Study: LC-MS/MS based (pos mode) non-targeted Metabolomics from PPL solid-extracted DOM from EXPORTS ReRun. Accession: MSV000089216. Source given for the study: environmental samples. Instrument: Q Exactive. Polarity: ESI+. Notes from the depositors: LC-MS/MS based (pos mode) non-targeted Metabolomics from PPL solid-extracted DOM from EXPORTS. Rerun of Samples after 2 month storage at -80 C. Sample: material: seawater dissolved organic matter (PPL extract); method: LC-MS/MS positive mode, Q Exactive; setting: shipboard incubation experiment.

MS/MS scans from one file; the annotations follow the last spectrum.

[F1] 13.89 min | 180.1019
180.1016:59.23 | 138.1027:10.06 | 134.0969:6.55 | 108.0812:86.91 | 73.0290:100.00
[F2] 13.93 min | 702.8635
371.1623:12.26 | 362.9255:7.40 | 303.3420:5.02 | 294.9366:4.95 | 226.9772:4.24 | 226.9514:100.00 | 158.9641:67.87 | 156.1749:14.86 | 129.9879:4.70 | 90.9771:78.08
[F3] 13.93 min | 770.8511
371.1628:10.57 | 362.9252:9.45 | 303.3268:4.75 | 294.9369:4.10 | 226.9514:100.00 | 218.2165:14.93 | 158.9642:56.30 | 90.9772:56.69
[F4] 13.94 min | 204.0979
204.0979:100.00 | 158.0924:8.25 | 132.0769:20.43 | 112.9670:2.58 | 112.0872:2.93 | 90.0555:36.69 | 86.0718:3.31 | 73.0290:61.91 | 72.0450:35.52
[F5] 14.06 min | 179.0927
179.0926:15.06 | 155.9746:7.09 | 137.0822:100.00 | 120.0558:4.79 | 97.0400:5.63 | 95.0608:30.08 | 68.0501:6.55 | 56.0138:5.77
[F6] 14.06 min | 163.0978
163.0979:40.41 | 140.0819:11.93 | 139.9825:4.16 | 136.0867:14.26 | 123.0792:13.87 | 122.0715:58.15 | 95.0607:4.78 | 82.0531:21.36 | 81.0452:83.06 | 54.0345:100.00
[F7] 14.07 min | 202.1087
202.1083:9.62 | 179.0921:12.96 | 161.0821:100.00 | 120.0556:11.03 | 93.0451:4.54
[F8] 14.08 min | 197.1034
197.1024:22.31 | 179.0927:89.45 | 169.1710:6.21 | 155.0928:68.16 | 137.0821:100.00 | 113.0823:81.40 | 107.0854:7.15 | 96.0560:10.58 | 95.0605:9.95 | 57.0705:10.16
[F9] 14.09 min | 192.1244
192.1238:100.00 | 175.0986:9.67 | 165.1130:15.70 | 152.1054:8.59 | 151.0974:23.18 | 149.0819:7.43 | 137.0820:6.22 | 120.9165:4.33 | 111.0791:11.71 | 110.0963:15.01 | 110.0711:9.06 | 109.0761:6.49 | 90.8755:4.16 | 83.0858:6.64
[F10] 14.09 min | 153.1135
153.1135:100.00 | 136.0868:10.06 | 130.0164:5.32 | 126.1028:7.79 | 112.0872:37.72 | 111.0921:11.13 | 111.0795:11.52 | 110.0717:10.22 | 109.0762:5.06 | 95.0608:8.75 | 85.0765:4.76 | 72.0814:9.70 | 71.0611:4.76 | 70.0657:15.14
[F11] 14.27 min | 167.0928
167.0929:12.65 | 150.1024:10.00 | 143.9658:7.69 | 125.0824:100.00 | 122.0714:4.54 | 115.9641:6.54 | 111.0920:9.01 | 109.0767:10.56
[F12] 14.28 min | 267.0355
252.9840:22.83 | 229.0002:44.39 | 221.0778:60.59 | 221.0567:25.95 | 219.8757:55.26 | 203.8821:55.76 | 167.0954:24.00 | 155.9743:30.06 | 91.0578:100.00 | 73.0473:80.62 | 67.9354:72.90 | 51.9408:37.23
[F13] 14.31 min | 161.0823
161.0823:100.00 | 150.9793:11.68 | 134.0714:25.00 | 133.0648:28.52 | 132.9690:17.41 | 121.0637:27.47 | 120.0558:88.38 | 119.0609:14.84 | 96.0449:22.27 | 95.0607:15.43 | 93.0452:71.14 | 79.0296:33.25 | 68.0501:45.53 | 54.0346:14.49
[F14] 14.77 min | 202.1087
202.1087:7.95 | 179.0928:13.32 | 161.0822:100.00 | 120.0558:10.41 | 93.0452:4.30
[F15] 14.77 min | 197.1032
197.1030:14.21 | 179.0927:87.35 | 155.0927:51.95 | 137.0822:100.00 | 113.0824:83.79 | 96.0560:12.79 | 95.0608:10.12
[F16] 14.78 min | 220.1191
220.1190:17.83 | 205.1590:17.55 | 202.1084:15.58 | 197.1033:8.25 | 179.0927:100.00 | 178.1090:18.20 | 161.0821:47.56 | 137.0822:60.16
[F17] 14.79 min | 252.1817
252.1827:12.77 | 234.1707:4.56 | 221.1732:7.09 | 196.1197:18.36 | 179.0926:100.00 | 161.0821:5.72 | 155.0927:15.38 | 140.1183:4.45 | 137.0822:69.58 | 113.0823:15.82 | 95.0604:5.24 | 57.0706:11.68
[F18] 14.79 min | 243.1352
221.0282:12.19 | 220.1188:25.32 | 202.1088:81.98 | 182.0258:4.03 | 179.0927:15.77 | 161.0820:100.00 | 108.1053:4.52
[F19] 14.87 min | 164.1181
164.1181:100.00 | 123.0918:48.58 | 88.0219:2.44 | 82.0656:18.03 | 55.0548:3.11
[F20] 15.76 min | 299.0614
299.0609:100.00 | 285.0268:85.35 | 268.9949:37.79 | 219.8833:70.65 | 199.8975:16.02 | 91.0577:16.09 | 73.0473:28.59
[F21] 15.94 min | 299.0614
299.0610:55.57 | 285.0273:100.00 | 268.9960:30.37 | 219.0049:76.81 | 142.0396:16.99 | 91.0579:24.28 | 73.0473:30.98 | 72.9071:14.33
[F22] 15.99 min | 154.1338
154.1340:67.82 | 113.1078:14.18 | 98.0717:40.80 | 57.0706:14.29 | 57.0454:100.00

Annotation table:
F1 (180.1019): Composition C10H14NO2+; not identified further.
Peak assignments: 73.0290 C3H5O2+; 108.0812 C7H10N+; 134.0969 C9H12N+; 180.1016 C10H14NO2+ precursor
F2 (702.8635): Unknown.
F3 (770.8511): Unassigned.
F4 (204.0979): Ion formula probably C7H14N3O4+.
Peak assignments: 72.0450 C3H6NO+; 73.0290 C3H5O2+; 86.0718 C3H8N3+; 90.0555 C3H8NO2+; 112.0872 C5H10N3+; 132.0769 C4H10N3O2+; 158.0924 C6H12N3O2+; 204.0979 C7H14N3O4+ precursor
F5 (179.0927): Composition C8H11N4O+; not identified further.
Peak assignments: 56.0138 C2H2NO+; 68.0501 C4H6N+; 95.0608 C5H7N2+; 97.0400 C4H5N2O+; 120.0558 C6H6N3+; 137.0822 C6H9N4+; 179.0926 C8H11N4O+ precursor
F6 (163.0978): Composition C8H11N4+; not identified further.
Peak assignments: 54.0345 C3H4N+; 81.0452 C4H5N2+; 95.0607 C5H7N2+; 122.0715 C6H8N3+; 123.0792 C6H9N3+•; 136.0867 C7H10N3+; 163.0979 C8H11N4+ precursor
F7 (202.1087): Composition C10H12N5+; not identified further.
Peak assignments: 93.0451 C5H5N2+; 120.0556 C6H6N3+; 161.0821 C8H9N4+; 202.1083 C10H12N5+ precursor
F8 (197.1034): Likely formula C8H12N4O2 ([M+H]+, ion C8H13N4O2+).
Peak assignments: 57.0705 C4H9+; 95.0605 C5H7N2+; 96.0560 C4H6N3+; 113.0823 C4H9N4+; 137.0821 C6H9N4+; 155.0928 C6H11N4O+; 179.0927 C8H11N4O+; 197.1024 C8H13N4O2+ precursor
F9 (192.1244): Composition C9H14N5+; not identified further.
Peak assignments: 83.0858 C6H11+; 109.0761 C6H9N2+; 110.0711 C5H8N3+; 110.0963 C7H12N+; 137.0820 C6H9N4+; 149.0819 C7H9N4+; 151.0974 C7H11N4+; 152.1054 C7H12N4+•; 165.1130 C8H13N4+; 175.0986 C9H11N4+; 192.1238 C9H14N5+ precursor
F10 (153.1135): Composition C7H13N4+; not identified further.
Peak assignments: 70.0657 C4H8N+; 71.0611 C3H7N2+; 72.0814 C4H10N+; 85.0765 C4H9N2+; 95.0608 C5H7N2+; 109.0762 C6H9N2+; 110.0717 C5H8N3+; 111.0921 C6H11N2+; 112.0872 C5H10N3+; 126.1028 C6H12N3+; 136.0868 C7H10N3+; 153.1135 C7H13N4+ precursor
F11 (167.0928): Likely formula C7H10N4O ([M+H]+, ion C7H11N4O+).
Peak assignments: 109.0767 C6H9N2+; 111.0920 C6H11N2+; 122.0714 C6H8N3+; 125.0824 C5H9N4+; 167.0929 C7H11N4O+ precursor
F12 (267.0355): No confident match or formula.
F13 (161.0823): Composition C8H9N4+; not identified further.
Peak assignments: 54.0346 C3H4N+; 68.0501 C4H6N+; 79.0296 C4H3N2+; 93.0452 C5H5N2+; 95.0607 C5H7N2+; 119.0609 C7H7N2+; 120.0558 C6H6N3+; 121.0637 C6H7N3+•; 134.0714 C7H8N3+; 161.0823 C8H9N4+ precursor
F14 (202.1087): Composition C10H12N5+; not identified further.
Peak assignments: 93.0452 C5H5N2+; 120.0558 C6H6N3+; 161.0822 C8H9N4+; 202.1087 C10H12N5+ precursor
F15 (197.1032): Likely formula C8H12N4O2 ([M+H]+, ion C8H13N4O2+).
Peak assignments: 95.0608 C5H7N2+; 96.0560 C4H6N3+; 113.0824 C4H9N4+; 137.0822 C6H9N4+; 155.0927 C6H11N4O+; 179.0927 C8H11N4O+; 197.1030 C8H13N4O2+ precursor
F16 (220.1191): Ion formula probably C10H14N5O+.
Peak assignments: 137.0822 C6H9N4+; 161.0821 C8H9N4+; 178.1090 C8H12N5+; 179.0927 C8H11N4O+; 202.1084 C10H12N5+; 220.1190 C10H14N5O+ precursor
F17 (252.1817): Likely formula C12H21N5O ([M+H]+, ion C12H22N5O+).
Peak assignments: 57.0706 C4H9+; 95.0604 C5H7N2+; 113.0823 C4H9N4+; 137.0822 C6H9N4+; 140.1183 C7H14N3+; 155.0927 C6H11N4O+; 179.0926 C8H11N4O+; 196.1197 C8H14N5O+; 252.1827 C12H22N5O+ precursor
F18 (243.1352): Composition C12H15N6+; not identified further. Another ion of the same compound would help confirm this.
Peak assignments: 161.0820 C8H9N4+; 202.1088 C10H12N5+
F19 (164.1181): Composition C9H14N3+; not identified further.
Peak assignments: 55.0548 C4H7+; 82.0656 C5H8N+; 123.0918 C7H11N2+; 164.1181 C9H14N3+ precursor
F20 (299.0614): No annotation.
F21 (299.0614): Unknown.
F22 (154.1338): Likely formula C8H15N3 ([M+H]+, ion C8H16N3+).
Peak assignments: 57.0454 C2H5N2+; 57.0706 C4H9+; 98.0717 C4H8N3+; 113.1078 C6H13N2+; 154.1340 C8H16N3+ precursor
